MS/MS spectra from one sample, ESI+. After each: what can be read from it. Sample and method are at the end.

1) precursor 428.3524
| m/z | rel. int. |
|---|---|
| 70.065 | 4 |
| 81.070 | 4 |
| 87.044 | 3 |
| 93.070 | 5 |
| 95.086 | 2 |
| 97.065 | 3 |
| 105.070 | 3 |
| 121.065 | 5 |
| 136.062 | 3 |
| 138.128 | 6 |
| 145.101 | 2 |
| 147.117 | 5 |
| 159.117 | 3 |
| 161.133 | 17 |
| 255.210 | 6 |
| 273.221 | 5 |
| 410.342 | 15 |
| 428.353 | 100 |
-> Composition C28H46NO2+; not identified further. Likely class: Steroids and steroid derivatives. RT = 8.4 min.
Peak assignments: m/z 70.065 C4H8N+ | m/z 81.070 C6H9+ | m/z 87.044 C4H7O2+ | m/z 93.070 C7H9+ | m/z 95.086 C7H11+ | m/z 97.065 C6H9O+ | m/z 105.070 C8H9+ | m/z 121.065 C8H9O+ | m/z 138.128 C9H16N+ | m/z 145.101 C11H13+ | m/z 147.117 C11H15+ | m/z 159.117 C12H15+ | m/z 161.133 C12H17+ | m/z 255.210 C19H27+ | m/z 273.221 C19H29O+ | m/z 410.342 C28H44NO+ (loss of H2O) | m/z 428.353 C28H46NO2+ (precursor)

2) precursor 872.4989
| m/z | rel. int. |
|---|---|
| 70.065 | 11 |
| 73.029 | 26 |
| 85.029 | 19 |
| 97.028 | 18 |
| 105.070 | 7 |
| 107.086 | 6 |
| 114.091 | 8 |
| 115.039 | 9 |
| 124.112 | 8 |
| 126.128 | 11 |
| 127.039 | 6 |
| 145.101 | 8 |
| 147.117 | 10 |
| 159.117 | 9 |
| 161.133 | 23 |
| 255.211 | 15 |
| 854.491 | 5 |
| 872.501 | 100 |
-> Ion C44H74NO16+, likely [M+H]+ of C44H73NO16; structure open. Likely class: Steroids and steroid derivatives. RT = 8.5 min.
Peak assignments: m/z 70.065 C4H8N+ | m/z 73.029 C3H5O2+ | m/z 85.029 C4H5O2+ | m/z 97.028 C5H5O2+ | m/z 105.070 C8H9+ | m/z 107.086 C8H11+ | m/z 114.091 C6H12NO+ | m/z 115.039 C5H7O3+ | m/z 124.112 C8H14N+ | m/z 126.128 C8H16N+ | m/z 127.039 C6H7O3+ | m/z 145.101 C11H13+ | m/z 147.117 C11H15+ | m/z 159.117 C12H15+ | m/z 161.133 C12H17+ | m/z 255.211 C19H27+ | m/z 854.491 C44H72NO15+ (loss of H2O) | m/z 872.501 C44H74NO16+ (precursor)
Possible structures for C44H73NO16 [M+H]+ (probability): CC1CCC2(NC1)OC1CC3C4CCC5CC(OC6OC(CO)C(OC7OC(CO)C(O)C(OC8OCC(O)C(O)C8O)C7O)C(O)C6O)CCC5(C)C4CCC3(C)C1C2C, p=0.09 | CC1CCC2(NC1)OC1CC3C4CCC5CC(OC6OC(CO)C(OC7OC(CO)C(O)C(O)C7OC7OCC(O)C(O)C7O)C(O)C6O)CCC5(C)C4CCC3(C)C1C2C, p=0.05 | CC1CCC2(NC1)OC1CC3C4CCC5CC(OC6OC(CO)C(O)C(OC7OCC(O)C(O)C7O)C6OC6OC(CO)C(O)C(O)C6O)CCC5(C)C4CCC3(C)C1C2C (in silico), p=0.03 | other, p=0.83

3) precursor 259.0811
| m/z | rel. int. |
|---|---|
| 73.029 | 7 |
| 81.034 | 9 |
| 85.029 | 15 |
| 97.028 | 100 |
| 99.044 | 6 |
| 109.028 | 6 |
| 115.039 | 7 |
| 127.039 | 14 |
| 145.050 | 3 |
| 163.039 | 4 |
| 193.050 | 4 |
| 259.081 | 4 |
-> Composition C11H15O7+; not identified further. RT = 8.6 min.
Peak assignments: m/z 73.029 C3H5O2+ | m/z 81.034 C5H5O+ | m/z 85.029 C4H5O2+ | m/z 97.028 C5H5O2+ | m/z 99.044 C5H7O2+ | m/z 109.028 C6H5O2+ | m/z 115.039 C5H7O3+ | m/z 127.039 C6H7O3+ | m/z 259.081 C11H15O7+ (precursor)

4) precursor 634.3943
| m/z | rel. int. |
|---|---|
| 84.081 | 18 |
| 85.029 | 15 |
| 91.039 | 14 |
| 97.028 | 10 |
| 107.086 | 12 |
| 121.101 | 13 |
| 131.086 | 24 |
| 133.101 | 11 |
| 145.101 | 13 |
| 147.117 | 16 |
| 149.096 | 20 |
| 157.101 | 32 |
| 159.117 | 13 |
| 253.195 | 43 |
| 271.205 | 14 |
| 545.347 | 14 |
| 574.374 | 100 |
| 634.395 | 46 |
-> Composition C35H56NO9+; not identified further. Likely class: Steroids and steroid derivatives. RT = 8.5 min.
Peak assignments: m/z 84.081 C5H10N+ | m/z 85.029 C4H5O2+ | m/z 91.039 C3H7O3+ | m/z 97.028 C5H5O2+ | m/z 107.086 C8H11+ | m/z 121.101 C9H13+ | m/z 131.086 C10H11+ | m/z 133.101 C10H13+ | m/z 145.101 C11H13+ | m/z 147.117 C11H15+ | m/z 149.096 C10H13O+ | m/z 157.101 C12H13+ | m/z 159.117 C12H15+ | m/z 253.195 C19H25+ | m/z 271.205 C19H27O+ | m/z 545.347 C32H49O7+ (loss of C3H7NO2) | m/z 574.374 C33H52NO7+ (loss of C2H4O2) | m/z 634.395 C35H56NO9+ (precursor)

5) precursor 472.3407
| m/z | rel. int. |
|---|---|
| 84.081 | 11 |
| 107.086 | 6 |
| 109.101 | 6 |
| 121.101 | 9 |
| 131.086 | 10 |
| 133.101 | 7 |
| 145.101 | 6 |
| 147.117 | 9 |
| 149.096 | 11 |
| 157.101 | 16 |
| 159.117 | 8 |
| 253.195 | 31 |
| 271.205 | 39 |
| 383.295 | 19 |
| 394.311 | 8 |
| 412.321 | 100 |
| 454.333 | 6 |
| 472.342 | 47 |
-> Composition C29H46NO4+; not identified further. Likely class: Steroids and steroid derivatives. RT = 8.5 min.
Peak assignments: m/z 84.081 C5H10N+ | m/z 107.086 C8H11+ | m/z 109.101 C8H13+ | m/z 121.101 C9H13+ | m/z 131.086 C10H11+ | m/z 133.101 C10H13+ | m/z 145.101 C11H13+ | m/z 147.117 C11H15+ | m/z 149.096 C10H13O+ | m/z 157.101 C12H13+ | m/z 159.117 C12H15+ | m/z 253.195 C19H25+ | m/z 271.205 C19H27O+ | m/z 383.295 C26H39O2+ (loss of C3H7NO2) | m/z 394.311 C27H40NO+ (loss of C2H6O3) | m/z 412.321 C27H42NO2+ (loss of C2H4O2) | m/z 454.333 C29H44NO3+ (loss of H2O) | m/z 472.342 C29H46NO4+ (precursor)

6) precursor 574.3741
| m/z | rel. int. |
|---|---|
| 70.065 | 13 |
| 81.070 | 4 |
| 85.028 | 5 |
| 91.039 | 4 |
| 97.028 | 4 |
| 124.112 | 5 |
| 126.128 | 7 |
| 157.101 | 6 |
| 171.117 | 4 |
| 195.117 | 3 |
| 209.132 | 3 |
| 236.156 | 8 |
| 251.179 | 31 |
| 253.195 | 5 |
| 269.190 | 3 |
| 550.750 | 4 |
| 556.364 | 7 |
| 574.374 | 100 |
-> Composition C33H52NO7+; not identified further. Likely class: Steroids and steroid derivatives. RT = 8.5 min.
Peak assignments: m/z 70.065 C4H8N+ | m/z 81.070 C6H9+ | m/z 85.028 C4H5O2+ | m/z 91.039 C3H7O3+ | m/z 97.028 C5H5O2+ | m/z 124.112 C8H14N+ | m/z 126.128 C8H16N+ | m/z 157.101 C12H13+ | m/z 171.117 C13H15+ | m/z 195.117 C15H15+ | m/z 209.132 C16H17+ | m/z 236.156 C18H20+• | m/z 251.179 C19H23+ | m/z 253.195 C19H25+ | m/z 269.190 C19H25O+ | m/z 556.364 C33H50NO6+ (loss of H2O) | m/z 574.374 C33H52NO7+ (precursor)

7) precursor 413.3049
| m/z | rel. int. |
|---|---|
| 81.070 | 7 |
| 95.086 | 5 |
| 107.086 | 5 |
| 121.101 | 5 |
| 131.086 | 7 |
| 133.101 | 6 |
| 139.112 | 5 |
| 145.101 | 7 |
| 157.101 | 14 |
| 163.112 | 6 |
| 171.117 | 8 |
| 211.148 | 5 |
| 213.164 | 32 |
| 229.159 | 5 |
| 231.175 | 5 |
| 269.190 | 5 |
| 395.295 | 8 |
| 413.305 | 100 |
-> Composition C27H41O3+; not identified further. RT = 8.7 min.
Peak assignments: m/z 81.070 C6H9+ | m/z 95.086 C7H11+ | m/z 107.086 C8H11+ | m/z 121.101 C9H13+ | m/z 131.086 C10H11+ | m/z 133.101 C10H13+ | m/z 139.112 C9H15O+ | m/z 145.101 C11H13+ | m/z 157.101 C12H13+ | m/z 163.112 C11H15O+ | m/z 171.117 C13H15+ | m/z 211.148 C16H19+ | m/z 213.164 C16H21+ | m/z 229.159 C16H21O+ | m/z 231.175 C16H23O+ | m/z 269.190 C19H25O+ | m/z 395.295 C27H39O2+ (loss of H2O) | m/z 413.305 C27H41O3+ (precursor)

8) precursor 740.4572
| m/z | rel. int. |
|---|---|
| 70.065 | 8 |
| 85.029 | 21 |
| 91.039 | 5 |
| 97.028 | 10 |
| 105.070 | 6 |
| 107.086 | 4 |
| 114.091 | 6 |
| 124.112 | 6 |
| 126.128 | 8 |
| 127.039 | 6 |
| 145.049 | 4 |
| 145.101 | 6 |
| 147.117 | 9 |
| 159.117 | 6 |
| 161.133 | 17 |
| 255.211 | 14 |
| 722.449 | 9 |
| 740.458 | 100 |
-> Ion C39H66NO12+, likely [M+H]+ of C39H65NO12; structure open. Likely class: Steroids and steroid derivatives. RT = 8.5 min.
Peak assignments: m/z 70.065 C4H8N+ | m/z 85.029 C4H5O2+ | m/z 91.039 C3H7O3+ | m/z 97.028 C5H5O2+ | m/z 105.070 C8H9+ | m/z 107.086 C8H11+ | m/z 114.091 C6H12NO+ | m/z 124.112 C8H14N+ | m/z 126.128 C8H16N+ | m/z 127.039 C6H7O3+ | m/z 145.049 C6H9O4+ | m/z 145.101 C11H13+ | m/z 147.117 C11H15+ | m/z 159.117 C12H15+ | m/z 161.133 C12H17+ | m/z 255.211 C19H27+ | m/z 722.449 C39H64NO11+ (loss of H2O) | m/z 740.458 C39H66NO12+ (precursor)
Possible structures for C39H65NO12 [M+H]+ (probability): gamma-Tomatine, CC1CCC2(NC1)OC1CC3C4CCC5CC(OC6OC(CO)C(OC7OC(CO)C(O)C(O)C7O)C(O)C6O)CCC5(C)C4CCC3(C)C1C2C, p=0.30 | CC1CCC2(NC1)OC1CC3C4CCC5CC(OC6OC(CO)C(O)C(O)C6OC6OC(CO)C(O)C(O)C6O)CCC5(C)C4CCC3(C)C1C2C (in silico), p=0.03 | other, p=0.67

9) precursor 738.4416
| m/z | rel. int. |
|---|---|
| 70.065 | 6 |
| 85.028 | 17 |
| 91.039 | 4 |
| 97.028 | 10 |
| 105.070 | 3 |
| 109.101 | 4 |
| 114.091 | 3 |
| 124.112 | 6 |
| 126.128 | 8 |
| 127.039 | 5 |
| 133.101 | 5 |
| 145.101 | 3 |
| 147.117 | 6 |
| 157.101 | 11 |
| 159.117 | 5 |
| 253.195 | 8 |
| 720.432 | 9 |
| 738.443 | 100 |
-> Ion C39H64NO12+, likely [M+H]+ of C39H63NO12; structure open. Likely class: Steroids and steroid derivatives. RT = 8.5 min.
Peak assignments: m/z 70.065 C4H8N+ | m/z 85.028 C4H5O2+ | m/z 91.039 C3H7O3+ | m/z 97.028 C5H5O2+ | m/z 105.070 C8H9+ | m/z 109.101 C8H13+ | m/z 114.091 C6H12NO+ | m/z 124.112 C8H14N+ | m/z 126.128 C8H16N+ | m/z 127.039 C6H7O3+ | m/z 133.101 C10H13+ | m/z 145.101 C11H13+ | m/z 147.117 C11H15+ | m/z 157.101 C12H13+ | m/z 159.117 C12H15+ | m/z 253.195 C19H25+ | m/z 720.432 C39H62NO11+ (loss of H2O) | m/z 738.443 C39H64NO12+ (precursor)
Possible structures for C39H63NO12 [M+H]+ (probability): CC1CCC2(NC1)OC1CC3C4CC=C5CC(OC6OC(CO)C(O)C(OC7OC(CO)C(O)C(O)C7O)C6O)CCC5(C)C4CCC3(C)C1C2C, p=0.07 | CC1CCC2(NC1)OC1CC3C4CC=C5CC(OC6OC(CO)C(OC7OC(CO)C(O)C(O)C7O)C(O)C6O)CCC5(C)C4CCC3(C)C1C2C (in silico), p=0.05 | other, p=0.88

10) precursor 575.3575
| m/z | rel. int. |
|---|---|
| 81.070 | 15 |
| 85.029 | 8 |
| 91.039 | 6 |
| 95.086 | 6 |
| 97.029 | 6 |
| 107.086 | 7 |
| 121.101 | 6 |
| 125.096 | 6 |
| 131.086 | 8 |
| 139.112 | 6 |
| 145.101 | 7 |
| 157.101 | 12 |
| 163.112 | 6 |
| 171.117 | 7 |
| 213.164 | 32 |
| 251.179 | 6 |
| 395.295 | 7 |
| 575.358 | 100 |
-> Composition C33H51O8+; not identified further. RT = 8.7 min.
Peak assignments: m/z 81.070 C6H9+ | m/z 85.029 C4H5O2+ | m/z 91.039 C3H7O3+ | m/z 95.086 C7H11+ | m/z 97.029 C5H5O2+ | m/z 107.086 C8H11+ | m/z 121.101 C9H13+ | m/z 125.096 C8H13O+ | m/z 131.086 C10H11+ | m/z 139.112 C9H15O+ | m/z 145.101 C11H13+ | m/z 157.101 C12H13+ | m/z 163.112 C11H15O+ | m/z 171.117 C13H15+ | m/z 213.164 C16H21+ | m/z 251.179 C19H23+ | m/z 395.295 C27H39O2+ | m/z 575.358 C33H51O8+ (precursor)
Possible structures (probability): floribundasaponin A, CC1CCC2(OC1)OC1CC3C4CC=C5CC(OC6OC(CO)C(O)C(O)C6O)CCC5(C)C4CCC3(C)C1(O)C2C as [M+H-H2O]+, p=0.07 | CC1=C(CCC(C)COC2OC(CO)C(O)C(O)C2O)OC2CC3C4CCC5=CC(=O)CCC5(C)C4CCC3(C)C12 as [M+H]+, p=0.03 | CC1CCC2(OC1)OC1C=C3C4CC=C5CC(OC6OC(CO)C(O)C(O)C6O)CCC5(C)C4CCC3(C)C1C2C as [M+H]+ (in silico), p=0.03 | other, p=0.87

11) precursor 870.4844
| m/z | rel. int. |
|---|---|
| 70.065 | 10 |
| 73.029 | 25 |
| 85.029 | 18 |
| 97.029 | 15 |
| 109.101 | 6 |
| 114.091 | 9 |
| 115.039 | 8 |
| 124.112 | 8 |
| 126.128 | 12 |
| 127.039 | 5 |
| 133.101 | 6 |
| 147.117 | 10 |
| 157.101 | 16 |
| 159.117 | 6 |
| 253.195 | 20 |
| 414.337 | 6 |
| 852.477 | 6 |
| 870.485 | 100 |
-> Ion C44H72NO16+, likely [M+H]+ of C44H71NO16; structure open. Likely class: Steroids and steroid derivatives. RT = 8.5 min.
Peak assignments: m/z 70.065 C4H8N+ | m/z 73.029 C3H5O2+ | m/z 85.029 C4H5O2+ | m/z 97.029 C5H5O2+ | m/z 109.101 C8H13+ | m/z 114.091 C6H12NO+ | m/z 115.039 C5H7O3+ | m/z 124.112 C8H14N+ | m/z 126.128 C8H16N+ | m/z 127.039 C6H7O3+ | m/z 133.101 C10H13+ | m/z 147.117 C11H15+ | m/z 157.101 C12H13+ | m/z 159.117 C12H15+ | m/z 253.195 C19H25+ | m/z 414.337 C27H44NO2+ | m/z 852.477 C44H70NO15+ (loss of H2O) | m/z 870.485 C44H72NO16+ (precursor)
Possible structures for C44H71NO16 [M+H]+ (probability): CC1CCC2(NC1)OC1CC3C4CC=C5CC(OC6OC(COC7OC(COC8OCC(O)C(O)C8O)C(O)C(O)C7O)C(O)C(O)C6O)CCC5(C)C4CCC3(C)C1C2C, p=0.09 | CC1CCC2(NC1)OC1CC3C4CC=C5CC(OC6OC(CO)C(OC7OC(CO)C(O)C(OC8OCC(O)C(O)C8O)C7O)C(O)C6O)CCC5(C)C4CCC3(C)C1C2C (in silico), p=0.07 | other, p=0.84

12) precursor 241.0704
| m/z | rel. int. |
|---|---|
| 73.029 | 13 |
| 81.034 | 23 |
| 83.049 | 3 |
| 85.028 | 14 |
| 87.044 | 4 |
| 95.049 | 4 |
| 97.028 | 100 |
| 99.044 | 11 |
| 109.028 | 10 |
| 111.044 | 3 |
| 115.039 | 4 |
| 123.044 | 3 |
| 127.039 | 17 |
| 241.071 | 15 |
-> Composition C11H13O6+; not identified further. RT = 8.6 min.
Peak assignments: m/z 73.029 C3H5O2+ | m/z 81.034 C5H5O+ | m/z 85.028 C4H5O2+ | m/z 87.044 C4H7O2+ | m/z 97.028 C5H5O2+ | m/z 99.044 C5H7O2+ | m/z 109.028 C6H5O2+ | m/z 115.039 C5H7O3+ | m/z 127.039 C6H7O3+ | m/z 241.071 C11H13O6+ (precursor)

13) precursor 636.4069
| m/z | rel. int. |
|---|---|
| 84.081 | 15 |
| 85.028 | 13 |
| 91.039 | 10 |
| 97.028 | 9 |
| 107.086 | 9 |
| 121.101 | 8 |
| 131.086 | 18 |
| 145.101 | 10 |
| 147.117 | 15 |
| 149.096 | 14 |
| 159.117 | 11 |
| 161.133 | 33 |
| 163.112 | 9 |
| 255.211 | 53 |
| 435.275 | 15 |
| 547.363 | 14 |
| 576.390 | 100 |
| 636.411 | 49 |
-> Ion C35H58NO9+, likely [M+H]+ of C35H57NO9; structure open. Likely class: Steroids and steroid derivatives. RT = 8.6 min.
Peak assignments: m/z 84.081 C5H10N+ | m/z 85.028 C4H5O2+ | m/z 91.039 C3H7O3+ | m/z 97.028 C5H5O2+ | m/z 107.086 C8H11+ | m/z 121.101 C9H13+ | m/z 131.086 C10H11+ | m/z 145.101 C11H13+ | m/z 147.117 C11H15+ | m/z 149.096 C10H13O+ | m/z 159.117 C12H15+ | m/z 161.133 C12H17+ | m/z 163.112 C11H15O+ | m/z 255.211 C19H27+ | m/z 435.275 C25H39O6+ | m/z 547.363 C32H51O7+ (loss of C3H7NO2) | m/z 576.390 C33H54NO7+ (loss of C2H4O2) | m/z 636.411 C35H58NO9+ (precursor)
Possible structures for C35H57NO9 [M+H]+ (probability): CC(=O)OC1CC(C)CNC12OC1CC3C4CCC5CC(OC6OC(CO)C(O)C(O)C6O)CCC5(C)C4CCC3(C)C1C2C (in silico), p=0.18 | other, p=0.82

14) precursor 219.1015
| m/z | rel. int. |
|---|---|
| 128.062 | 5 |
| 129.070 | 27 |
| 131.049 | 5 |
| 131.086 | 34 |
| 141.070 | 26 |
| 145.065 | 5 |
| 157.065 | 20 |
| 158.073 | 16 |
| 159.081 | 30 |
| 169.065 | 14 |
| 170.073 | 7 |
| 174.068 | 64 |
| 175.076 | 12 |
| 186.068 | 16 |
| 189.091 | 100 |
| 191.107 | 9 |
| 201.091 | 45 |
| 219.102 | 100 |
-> Composition C13H15O3+; not identified further. RT = 8.6 min.
Peak assignments: m/z 129.070 C10H9+ (loss of C3H6O3) | m/z 131.049 C9H7O+ (loss of C4H8O2) | m/z 131.086 C10H11+ (loss of C3H4O3) | m/z 141.070 C11H9+ (loss of C2H6O3) | m/z 145.065 C10H9O+ (loss of C3H6O2) | m/z 157.065 C11H9O+ (loss of C2H6O2) | m/z 158.073 C11H10O+• | m/z 159.081 C11H11O+ (loss of C2H4O2) | m/z 169.065 C12H9O+ (loss of CH6O2) | m/z 174.068 C11H10O2+• | m/z 175.076 C11H11O2+ (loss of C2H4O) | m/z 186.068 C12H10O2+• | m/z 189.091 C12H13O2+ (loss of CH2O) | m/z 191.107 C12H15O2+ (loss of CO) | m/z 201.091 C13H13O2+ (loss of H2O) | m/z 219.102 C13H15O3+ (precursor)

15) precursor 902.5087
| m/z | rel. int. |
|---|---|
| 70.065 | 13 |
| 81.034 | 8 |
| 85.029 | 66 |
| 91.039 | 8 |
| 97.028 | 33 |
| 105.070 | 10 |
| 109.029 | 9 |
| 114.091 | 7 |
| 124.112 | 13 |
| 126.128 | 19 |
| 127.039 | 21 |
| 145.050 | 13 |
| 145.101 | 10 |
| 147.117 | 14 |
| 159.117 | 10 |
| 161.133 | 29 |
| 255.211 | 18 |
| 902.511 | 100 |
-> Ion C45H76NO17+, likely [M+H]+ of C45H75NO17; structure open. Likely class: Steroids and steroid derivatives. RT = 8.5 min.
Peak assignments: m/z 70.065 C4H8N+ | m/z 81.034 C5H5O+ | m/z 85.029 C4H5O2+ | m/z 91.039 C3H7O3+ | m/z 97.028 C5H5O2+ | m/z 105.070 C8H9+ | m/z 109.029 C6H5O2+ | m/z 114.091 C6H12NO+ | m/z 124.112 C8H14N+ | m/z 126.128 C8H16N+ | m/z 127.039 C6H7O3+ | m/z 145.050 C6H9O4+ | m/z 145.101 C11H13+ | m/z 147.117 C11H15+ | m/z 159.117 C12H15+ | m/z 161.133 C12H17+ | m/z 255.211 C19H27+ | m/z 902.511 C45H76NO17+ (precursor)
Possible structures for C45H75NO17 [M+H]+ (probability): CC1CCC2(NC1)OC1CC3C4CCC5CC(OC6OC(CO)C(OC7OC(CO)C(O)C(O)C7OC7OC(CO)C(O)C(O)C7O)C(O)C6O)CCC5(C)C4CCC3(C)C1C2C, p=0.27 | CC1CCC2(NC1)OC1CC3C4CCC5CC(OC6OC(CO)C(O)C(OC7OC(CO)C(O)C(O)C7O)C6OC6OC(CO)C(O)C(O)C6O)CCC5(C)C4CCC3(C)C1C2C (in silico), p=0.05 | other, p=0.68

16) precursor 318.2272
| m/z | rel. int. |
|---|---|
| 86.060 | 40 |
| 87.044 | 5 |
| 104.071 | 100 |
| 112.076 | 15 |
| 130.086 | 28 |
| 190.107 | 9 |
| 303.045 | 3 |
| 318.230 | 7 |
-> Formula C16H31NO5 ([M+H]+), rings plus double bonds: 2. No structure assigned. RT = 8.5 min.
Peak assignments: m/z 86.060 C4H8NO+ | m/z 87.044 C4H7O2+ | m/z 104.071 C4H10NO2+ | m/z 112.076 C6H10NO+ | m/z 130.086 C6H12NO2+ | m/z 190.107 C8H16NO4+ | m/z 318.230 C16H32NO5+ (precursor)

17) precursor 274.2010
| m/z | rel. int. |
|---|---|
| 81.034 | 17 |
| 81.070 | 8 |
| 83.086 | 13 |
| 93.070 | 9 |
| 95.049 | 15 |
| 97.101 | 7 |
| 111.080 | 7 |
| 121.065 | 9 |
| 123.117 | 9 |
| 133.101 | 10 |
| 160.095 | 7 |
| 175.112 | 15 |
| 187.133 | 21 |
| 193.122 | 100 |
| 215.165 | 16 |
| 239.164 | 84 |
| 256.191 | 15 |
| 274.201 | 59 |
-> Tentative composition C14H28NO4+. RT = 8.4 min.
Peak assignments: m/z 81.034 C5H5O+ | m/z 81.070 C6H9+ | m/z 83.086 C6H11+ | m/z 93.070 C7H9+ | m/z 95.049 C6H7O+ | m/z 97.101 C7H13+ | m/z 111.080 C7H11O+ | m/z 121.065 C8H9O+ | m/z 123.117 C9H15+ | m/z 133.101 C10H13+ | m/z 175.112 C12H15O+ (loss of C2H13NO3) | m/z 187.133 C10H19O3+ (loss of C4H9NO) | m/z 193.122 C12H17O2+ (loss of C2H11NO2) | m/z 239.164 C14H23O3+ (loss of H2O + NH3) | m/z 256.191 C14H26NO3+ (loss of H2O) | m/z 274.201 C14H28NO4+ (precursor)

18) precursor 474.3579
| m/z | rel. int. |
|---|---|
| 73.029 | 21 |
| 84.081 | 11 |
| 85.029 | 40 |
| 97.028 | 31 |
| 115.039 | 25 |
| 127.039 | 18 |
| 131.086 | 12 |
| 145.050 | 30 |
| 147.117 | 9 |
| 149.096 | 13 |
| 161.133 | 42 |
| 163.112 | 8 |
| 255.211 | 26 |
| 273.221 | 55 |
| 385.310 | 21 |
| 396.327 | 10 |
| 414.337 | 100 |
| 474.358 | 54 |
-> The ion is best explained as C29H48NO4+. RT = 8.6 min.
Peak assignments: m/z 73.029 C3H5O2+ | m/z 84.081 C5H10N+ | m/z 85.029 C4H5O2+ | m/z 97.028 C5H5O2+ | m/z 115.039 C5H7O3+ | m/z 127.039 C6H7O3+ | m/z 131.086 C10H11+ | m/z 145.050 C6H9O4+ | m/z 147.117 C11H15+ | m/z 149.096 C10H13O+ | m/z 161.133 C12H17+ | m/z 163.112 C11H15O+ | m/z 255.211 C19H27+ | m/z 273.221 C19H29O+ | m/z 385.310 C26H41O2+ (loss of C3H7NO2) | m/z 396.327 C27H42NO+ (loss of C2H6O3) | m/z 414.337 C27H44NO2+ (loss of C2H4O2) | m/z 474.358 C29H48NO4+ (precursor)

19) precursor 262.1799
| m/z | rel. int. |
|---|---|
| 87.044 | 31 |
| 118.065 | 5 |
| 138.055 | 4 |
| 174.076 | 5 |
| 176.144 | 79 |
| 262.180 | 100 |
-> Composition C16H24NO2+; not identified further. RT = 8.4 min.
Peak assignments: m/z 87.044 C4H7O2+ | m/z 118.065 C8H8N+ | m/z 138.055 C7H8NO2+ | m/z 176.144 C12H18N+ (loss of C4H6O2) | m/z 262.180 C16H24NO2+ (precursor)

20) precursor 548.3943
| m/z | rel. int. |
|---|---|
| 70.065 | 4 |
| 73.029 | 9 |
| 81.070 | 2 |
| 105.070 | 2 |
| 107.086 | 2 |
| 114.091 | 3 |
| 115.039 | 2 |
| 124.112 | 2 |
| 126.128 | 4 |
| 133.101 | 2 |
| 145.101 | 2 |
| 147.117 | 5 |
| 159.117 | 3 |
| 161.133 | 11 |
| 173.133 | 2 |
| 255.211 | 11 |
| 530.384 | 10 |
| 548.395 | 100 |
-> Composition C32H54NO6+; not identified further. Likely class: Steroids and steroid derivatives. RT = 8.7 min.
Peak assignments: m/z 70.065 C4H8N+ | m/z 73.029 C3H5O2+ | m/z 81.070 C6H9+ | m/z 105.070 C8H9+ | m/z 107.086 C8H11+ | m/z 114.091 C6H12NO+ | m/z 115.039 C5H7O3+ | m/z 124.112 C8H14N+ | m/z 126.128 C8H16N+ | m/z 133.101 C10H13+ | m/z 145.101 C11H13+ | m/z 147.117 C11H15+ | m/z 159.117 C12H15+ | m/z 161.133 C12H17+ | m/z 173.133 C13H17+ | m/z 255.211 C19H27+ | m/z 530.384 C32H52NO5+ (loss of H2O) | m/z 548.395 C32H54NO6+ (precursor)

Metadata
Organism: Solanum lycopersicum
Instrument: Q Exactive
Extract: methanol-water (1:1)
Material: Leaves
Method: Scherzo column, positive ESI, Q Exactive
Study: Tomato Endophyte Positive Mode
Repository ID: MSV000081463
